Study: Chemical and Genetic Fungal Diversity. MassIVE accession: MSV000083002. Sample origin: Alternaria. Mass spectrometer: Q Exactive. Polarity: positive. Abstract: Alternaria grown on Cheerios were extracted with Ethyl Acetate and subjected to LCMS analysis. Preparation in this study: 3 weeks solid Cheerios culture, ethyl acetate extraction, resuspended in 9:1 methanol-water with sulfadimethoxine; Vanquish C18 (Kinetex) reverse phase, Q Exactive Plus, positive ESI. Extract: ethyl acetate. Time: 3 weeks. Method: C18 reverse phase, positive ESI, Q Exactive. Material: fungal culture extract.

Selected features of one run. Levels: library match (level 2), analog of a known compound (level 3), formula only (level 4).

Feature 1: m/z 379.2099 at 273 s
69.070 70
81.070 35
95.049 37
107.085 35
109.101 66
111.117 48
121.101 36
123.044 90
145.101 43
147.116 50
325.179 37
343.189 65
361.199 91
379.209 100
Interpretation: The ion is C21H31O6+.
Peak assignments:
  379.209 precursor
  361.199 C21H29O5+ loss of H2O
  343.189 C21H27O4+ loss of 2 H2O
  325.179 C21H25O3+ loss of 3 H2O
  147.116 C11H15+
  145.101 C11H13+
  123.044 C7H7O2+
  121.101 C9H13+
  111.117 C8H15+
  109.101 C8H13+
  107.085 C8H11+
  95.049 C6H7O+
  81.070 C6H9+
  69.070 C5H9+

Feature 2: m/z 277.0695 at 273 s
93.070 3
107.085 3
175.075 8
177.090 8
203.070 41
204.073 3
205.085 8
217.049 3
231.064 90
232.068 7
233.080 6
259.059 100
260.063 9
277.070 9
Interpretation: Ion C14H13O6+, likely [M+H]+ of C14H12O6; structure open.
Peak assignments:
  277.070 precursor
  259.059 C14H11O5+ loss of H2O
  233.080 C13H13O4+ loss of CO2
  231.064 C13H11O4+ loss of CH2O2
  205.085 C12H13O3+ loss of C2O3
  203.070 C12H11O3+ loss of C2H2O3
  177.090 C11H13O2+ loss of C3O4
  175.075 C11H11O2+

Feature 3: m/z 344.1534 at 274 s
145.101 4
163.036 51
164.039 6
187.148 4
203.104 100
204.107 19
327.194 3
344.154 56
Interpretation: Unknown.

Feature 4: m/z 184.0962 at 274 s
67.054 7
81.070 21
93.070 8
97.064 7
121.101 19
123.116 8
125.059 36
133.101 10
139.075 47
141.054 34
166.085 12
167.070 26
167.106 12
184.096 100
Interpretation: Ion C9H14NO3+, likely [M+H]+ of C9H13NO3; structure open.
Peak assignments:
  184.096 precursor
  167.070 C9H11O3+ loss of NH3
  166.085 C9H12NO2+ loss of H2O
  141.054 C7H9O3+ loss of C2H5N
  139.075 C8H11O2+ loss of CH3NO
  125.059 C7H9O2+ loss of C2H5NO
  97.064 C6H9O+ loss of C3H5NO2
  93.070 C7H9+ loss of C2H5NO3
  81.070 C6H9+
  67.054 C5H7+
Ranked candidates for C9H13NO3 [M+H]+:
  3-Aipta, CC(=O)C1=C(O)C(C(C)C)NC1=O 0.19
  something else 0.81

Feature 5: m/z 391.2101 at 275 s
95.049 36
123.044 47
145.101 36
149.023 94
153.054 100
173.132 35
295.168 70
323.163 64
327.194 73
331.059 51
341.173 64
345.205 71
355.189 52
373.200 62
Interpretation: The ion is C22H31O6+.
Peak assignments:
  373.200 C22H29O5+ loss of H2O
  355.189 C22H27O4+ loss of 2 H2O
  345.205 C21H29O4+ loss of CH2O2
  341.173 C21H25O4+ loss of CH6O2
  327.194 C21H27O3+ loss of CH2O2 + H2O
  323.163 C21H23O3+ loss of CH8O3
  295.168 C20H23O2+ loss of C2H8O4
  173.132 C13H17+
  153.054 C8H9O3+
  149.023 C8H5O3+
  145.101 C11H13+
  123.044 C7H7O2+
  95.049 C6H7O+

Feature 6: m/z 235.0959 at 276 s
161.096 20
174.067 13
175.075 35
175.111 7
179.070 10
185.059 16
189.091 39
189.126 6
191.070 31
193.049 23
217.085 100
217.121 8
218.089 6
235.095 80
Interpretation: Ion C13H15O4+, likely [M+H]+ of C13H14O4; structure open.
Peak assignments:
  235.095 precursor
  217.085 C13H13O3+ loss of H2O
  193.049 C10H9O4+ loss of C3H6
  191.070 C11H11O3+ loss of C2H4O
  189.091 C12H13O2+ loss of CH2O2
  185.059 C12H9O2+ loss of CH6O2
  179.070 C10H11O3+ loss of C3H4O
  175.075 C11H11O2+ loss of C2H4O2
  174.067 C11H10O2+•
  161.096 C11H13O+ loss of C2H2O3

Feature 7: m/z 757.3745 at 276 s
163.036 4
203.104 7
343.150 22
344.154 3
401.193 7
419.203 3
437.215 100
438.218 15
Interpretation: Unassigned.

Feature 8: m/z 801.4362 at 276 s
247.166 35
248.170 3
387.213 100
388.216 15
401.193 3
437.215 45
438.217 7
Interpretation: No annotation.

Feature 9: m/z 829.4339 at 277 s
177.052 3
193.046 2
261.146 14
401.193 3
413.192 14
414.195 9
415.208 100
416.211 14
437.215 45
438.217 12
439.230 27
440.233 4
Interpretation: Unknown.

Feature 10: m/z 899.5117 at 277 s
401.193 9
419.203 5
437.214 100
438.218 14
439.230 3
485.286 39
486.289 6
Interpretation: No annotation.

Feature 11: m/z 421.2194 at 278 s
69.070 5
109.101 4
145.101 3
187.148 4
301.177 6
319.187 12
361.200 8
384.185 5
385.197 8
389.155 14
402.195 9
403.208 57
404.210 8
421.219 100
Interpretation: Ion C21H34NaO7+, likely [M+Na]+ of C21H34O7; structure open.
Peak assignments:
  421.219 precursor
  403.208 C21H32NaO6+ loss of H2O
  361.200 C21H29O5+ loss of H5NaO2
  319.187 C17H28NaO4+
  301.177 C17H26NaO3+
  187.148 C14H19+
  145.101 C11H13+
  109.101 C8H13+
  69.070 C5H9+

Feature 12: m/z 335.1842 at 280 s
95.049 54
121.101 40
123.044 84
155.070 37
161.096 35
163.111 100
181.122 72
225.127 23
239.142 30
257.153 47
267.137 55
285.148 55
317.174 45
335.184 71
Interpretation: The ion is C19H27O5+.
Peak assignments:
  335.184 precursor
  317.174 C19H25O4+ loss of H2O
  285.148 C18H21O3+ loss of CH6O2
  267.137 C18H19O2+ loss of CH8O3
  257.153 C17H21O2+ loss of C2H6O3
  239.142 C17H19O+ loss of C2H8O4
  225.127 C16H17O+
  181.122 C11H17O2+
  163.111 C11H15O+
  161.096 C11H13O+
  155.070 C8H11O3+
  123.044 C7H7O2+
  121.101 C9H13+
  95.049 C6H7O+

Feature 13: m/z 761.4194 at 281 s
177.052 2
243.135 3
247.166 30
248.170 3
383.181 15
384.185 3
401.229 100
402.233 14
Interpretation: Unassigned.

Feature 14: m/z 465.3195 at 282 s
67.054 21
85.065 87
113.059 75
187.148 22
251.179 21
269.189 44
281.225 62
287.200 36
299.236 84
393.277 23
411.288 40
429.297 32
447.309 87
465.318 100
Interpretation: Ion C27H45O6+, likely [M+H]+ of C27H44O6; structure open. Class: Steroids and steroid derivatives.
Peak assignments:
  465.318 precursor
  447.309 C27H43O5+ loss of H2O
  411.288 C27H39O3+ loss of 3 H2O
  393.277 C27H37O2+ loss of H8O4
  299.236 C21H31O+
  287.200 C19H27O2+
  251.179 C19H23+
  187.148 C14H19+
  113.059 C6H9O2+
  85.065 C5H9O+
  67.054 C5H7+

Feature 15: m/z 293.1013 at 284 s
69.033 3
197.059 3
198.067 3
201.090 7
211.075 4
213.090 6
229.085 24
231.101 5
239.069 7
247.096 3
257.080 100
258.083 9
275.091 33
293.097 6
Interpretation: Neutral formula C15H16O6 ([M+H]+); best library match Altenuene, SMILES COc1cc(O)c2c(c1)C1=CC(O)C(O)CC1(C)OC2=O. Compound class: Benzopyrans.
Peak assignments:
  275.091 C15H15O5+ loss of H2O
  257.080 C15H13O4+ loss of 2 H2O
  239.069 C15H11O3+ loss of 3 H2O
  231.101 C14H15O3+ loss of CH2O3
  229.085 C14H13O3+ loss of CH2O2 + H2O
  213.090 C14H13O2+ loss of CH4O4
  211.075 C14H11O2+ loss of CH6O4
  201.090 C13H13O2+ loss of C2H4O4
  197.059 C13H9O2+ loss of C2H8O4
  69.033 C4H5O+

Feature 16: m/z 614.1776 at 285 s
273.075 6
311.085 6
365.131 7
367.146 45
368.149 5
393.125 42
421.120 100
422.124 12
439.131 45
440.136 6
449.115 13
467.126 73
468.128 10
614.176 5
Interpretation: No confident match or formula.

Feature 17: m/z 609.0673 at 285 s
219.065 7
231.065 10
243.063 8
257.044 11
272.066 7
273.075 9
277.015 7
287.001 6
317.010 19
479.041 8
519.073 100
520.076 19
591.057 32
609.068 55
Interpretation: Not annotated.

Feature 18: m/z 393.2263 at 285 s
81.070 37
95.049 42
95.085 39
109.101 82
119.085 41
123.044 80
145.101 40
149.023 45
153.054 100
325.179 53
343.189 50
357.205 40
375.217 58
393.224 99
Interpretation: The ion is C22H33O6+. Class: Prenol lipids.
Peak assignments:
  393.224 precursor
  357.205 C22H29O4+ loss of 2 H2O
  343.189 C21H27O4+ loss of CH6O2
  325.179 C21H25O3+ loss of CH8O3
  153.054 C8H9O3+
  149.023 C8H5O3+
  145.101 C11H13+
  123.044 C7H7O2+
  119.085 C9H11+
  109.101 C8H13+
  95.085 C7H11+
  95.049 C6H7O+
  81.070 C6H9+

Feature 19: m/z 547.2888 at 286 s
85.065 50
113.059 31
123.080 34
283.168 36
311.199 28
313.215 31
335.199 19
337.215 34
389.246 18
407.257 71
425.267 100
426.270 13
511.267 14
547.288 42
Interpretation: Tentative composition C30H43O9+.
Peak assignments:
  547.288 precursor
  511.267 C30H39O7+ loss of 2 H2O
  425.267 C27H37O4+
  407.257 C27H35O3+
  389.246 C27H33O2+
  337.215 C23H29O2+
  335.199 C23H27O2+
  313.215 C21H29O2+
  311.199 C21H27O2+
  283.168 C19H23O2+
  123.080 C8H11O+
  113.059 C6H9O2+
  85.065 C5H9O+

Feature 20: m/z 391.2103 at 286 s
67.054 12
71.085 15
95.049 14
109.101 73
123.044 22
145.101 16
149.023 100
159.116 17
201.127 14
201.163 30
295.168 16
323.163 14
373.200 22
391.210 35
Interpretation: The ion is C22H31O6+.
Peak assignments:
  391.210 precursor
  373.200 C22H29O5+ loss of H2O
  323.163 C21H23O3+ loss of CH8O3
  295.168 C20H23O2+ loss of C2H8O4
  201.163 C15H21+
  201.127 C14H17O+
  159.116 C12H15+
  149.023 C8H5O3+
  145.101 C11H13+
  123.044 C7H7O2+
  109.101 C8H13+
  95.049 C6H7O+
  71.085 C5H11+
  67.054 C5H7+

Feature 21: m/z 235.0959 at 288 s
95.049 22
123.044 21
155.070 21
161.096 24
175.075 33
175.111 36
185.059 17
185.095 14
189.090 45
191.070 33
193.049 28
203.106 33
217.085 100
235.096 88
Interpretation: The ion is C13H15O4+.
Peak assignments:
  235.096 precursor
  217.085 C13H13O3+ loss of H2O
  193.049 C10H9O4+ loss of C3H6
  191.070 C11H11O3+ loss of C2H4O
  189.090 C12H13O2+ loss of CH2O2
  185.059 C12H9O2+ loss of CH6O2
  175.075 C11H11O2+ loss of C2H4O2
  161.096 C11H13O+ loss of C2H2O3
  155.070 C8H11O3+ loss of C5H4O
  123.044 C7H7O2+
  95.049 C6H7O+

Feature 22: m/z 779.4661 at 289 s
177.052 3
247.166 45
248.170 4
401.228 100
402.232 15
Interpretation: No confident match or formula.

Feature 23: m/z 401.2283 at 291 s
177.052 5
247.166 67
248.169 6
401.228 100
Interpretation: Ion C22H34NaO5+, likely [M+Na]+ of C22H34O5; structure open. Class: Prenol lipids.
Peak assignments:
  401.228 precursor
  247.166 C14H24NaO2+
  177.052 C8H10NaO3+
Ranked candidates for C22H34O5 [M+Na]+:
  Tricycloalternarene 7b, COC1CCC2=C(CC3C(C(C)CCC(O)C(C)(C)O)=CCC3(C)O2)C1=O 0.09
  Tricycloalternarene 7a, COC1CCC(=O)C2=C1OC1(C)CC=C(C(C)CCC(O)C(C)(C)O)C1C2 0.07
  something else 0.84

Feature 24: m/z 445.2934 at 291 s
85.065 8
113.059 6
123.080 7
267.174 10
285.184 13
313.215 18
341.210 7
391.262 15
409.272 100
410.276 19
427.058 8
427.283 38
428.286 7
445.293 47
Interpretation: The ion is C27H41O5+.
Peak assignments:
  445.293 precursor
  427.283 C27H39O4+ loss of H2O
  409.272 C27H37O3+ loss of 2 H2O
  391.262 C27H35O2+ loss of 3 H2O
  341.210 C22H29O3+
  313.215 C21H29O2+
  285.184 C19H25O2+
  267.174 C19H23O+
  123.080 C8H11O+
  113.059 C6H9O2+
  85.065 C5H9O+

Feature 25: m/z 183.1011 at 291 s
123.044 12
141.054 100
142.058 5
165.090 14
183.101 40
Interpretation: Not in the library, but it fragments like 2-Methyl-5-(prop-1-en-2-yl)cyclohex-3-enone (C=C(C)C1C=CC(C)C(=O)C1) offset by +31.9898 = +O2. Likely C10H14O3, observed as [M+H]+. Reads as two more oxygens. Treat the relationship as a lead only.
Peak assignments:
  183.101 precursor
  165.090 C10H13O2+ loss of H2O
  141.054 C7H9O3+ loss of C3H6
  123.044 C7H7O2+ loss of C3H8O

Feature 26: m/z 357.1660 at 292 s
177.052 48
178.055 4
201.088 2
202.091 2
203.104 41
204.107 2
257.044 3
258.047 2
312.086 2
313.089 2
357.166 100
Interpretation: Ion C19H26NaO5+, likely [M+Na]+ of C19H26O5; structure open.
Peak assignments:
  357.166 precursor
  203.104 C11H16NaO2+
  177.052 C8H10NaO3+

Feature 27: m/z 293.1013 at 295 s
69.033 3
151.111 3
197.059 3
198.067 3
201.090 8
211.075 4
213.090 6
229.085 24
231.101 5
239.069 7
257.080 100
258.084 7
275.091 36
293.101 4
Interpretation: [M+H]+ of Altenuene (C15H16O6); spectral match. COc1cc(O)c2c(c1)C1=CC(O)C(O)CC1(C)OC2=O.
Peak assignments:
  293.101 precursor
  275.091 C15H15O5+ loss of H2O
  257.080 C15H13O4+ loss of 2 H2O
  239.069 C15H11O3+ loss of 3 H2O
  231.101 C14H15O3+ loss of CH2O3
  229.085 C14H13O3+ loss of CH2O2 + H2O
  213.090 C14H13O2+ loss of CH4O4
  211.075 C14H11O2+ loss of CH6O4
  201.090 C13H13O2+ loss of C2H4O4
  197.059 C13H9O2+ loss of C2H8O4
  69.033 C4H5O+

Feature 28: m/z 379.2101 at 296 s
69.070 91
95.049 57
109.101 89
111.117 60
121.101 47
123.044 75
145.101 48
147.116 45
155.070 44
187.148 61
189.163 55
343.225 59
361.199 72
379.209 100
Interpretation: The ion is C21H31O6+.
Peak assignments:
  379.209 precursor
  189.163 C14H21+
  187.148 C14H19+
  155.070 C8H11O3+
  147.116 C11H15+
  145.101 C11H13+
  123.044 C7H7O2+
  121.101 C9H13+
  111.117 C8H15+
  109.101 C8H13+
  95.049 C6H7O+
  69.070 C5H9+

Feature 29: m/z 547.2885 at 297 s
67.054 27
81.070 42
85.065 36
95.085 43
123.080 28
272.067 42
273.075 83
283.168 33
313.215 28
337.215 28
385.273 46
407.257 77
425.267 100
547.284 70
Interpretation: Not annotated.

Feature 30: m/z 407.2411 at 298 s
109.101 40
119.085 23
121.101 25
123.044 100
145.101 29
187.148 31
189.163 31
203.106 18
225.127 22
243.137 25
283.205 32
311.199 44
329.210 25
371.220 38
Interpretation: The ion is C23H35O6+. Class: Prenol lipids.
Peak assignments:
  371.220 C23H31O4+ loss of 2 H2O
  329.210 C21H29O3+ loss of C2H6O3
  311.199 C21H27O2+ loss of C2H8O4
  283.205 C20H27O+
  243.137 C16H19O2+
  203.106 C13H15O2+
  189.163 C14H21+
  187.148 C14H19+
  145.101 C11H13+
  123.044 C7H7O2+
  121.101 C9H13+
  119.085 C9H11+
  109.101 C8H13+

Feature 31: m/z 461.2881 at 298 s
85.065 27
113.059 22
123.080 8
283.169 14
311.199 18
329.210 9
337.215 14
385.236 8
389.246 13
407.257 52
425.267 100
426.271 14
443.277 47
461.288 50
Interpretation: The ion is C27H41O6+.
Peak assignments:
  461.288 precursor
  443.277 C27H39O5+ loss of H2O
  425.267 C27H37O4+ loss of 2 H2O
  407.257 C27H35O3+ loss of 3 H2O
  389.246 C27H33O2+ loss of H8O4
  385.236 C24H33O4+ loss of C3H8O2
  329.210 C21H29O3+
  311.199 C21H27O2+
  283.169 C19H23O2+
  123.080 C8H11O+
  113.059 C6H9O2+
  85.065 C5H9O+

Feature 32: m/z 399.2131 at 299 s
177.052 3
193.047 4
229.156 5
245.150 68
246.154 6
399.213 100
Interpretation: Ion C22H32NaO5+, likely [M+Na]+ of C22H32O5; structure open. Class: Prenol lipids.
Peak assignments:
  399.213 precursor
  245.150 C14H22NaO2+
  229.156 C14H22NaO+
  193.047 C8H10NaO4+
  177.052 C8H10NaO3+

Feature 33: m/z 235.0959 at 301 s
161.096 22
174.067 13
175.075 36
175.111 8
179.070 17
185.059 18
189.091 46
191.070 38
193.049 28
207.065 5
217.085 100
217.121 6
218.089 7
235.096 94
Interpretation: Ion C13H15O4+, likely [M+H]+ of C13H14O4; structure open.
Peak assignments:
  235.096 precursor
  217.085 C13H13O3+ loss of H2O
  207.065 C11H11O4+ loss of C2H4
  193.049 C10H9O4+ loss of C3H6
  191.070 C11H11O3+ loss of C2H4O
  189.091 C12H13O2+ loss of CH2O2
  185.059 C12H9O2+ loss of CH6O2
  179.070 C10H11O3+ loss of C3H4O
  175.075 C11H11O2+ loss of C2H4O2
  174.067 C11H10O2+•
  161.096 C11H13O+ loss of C2H2O3
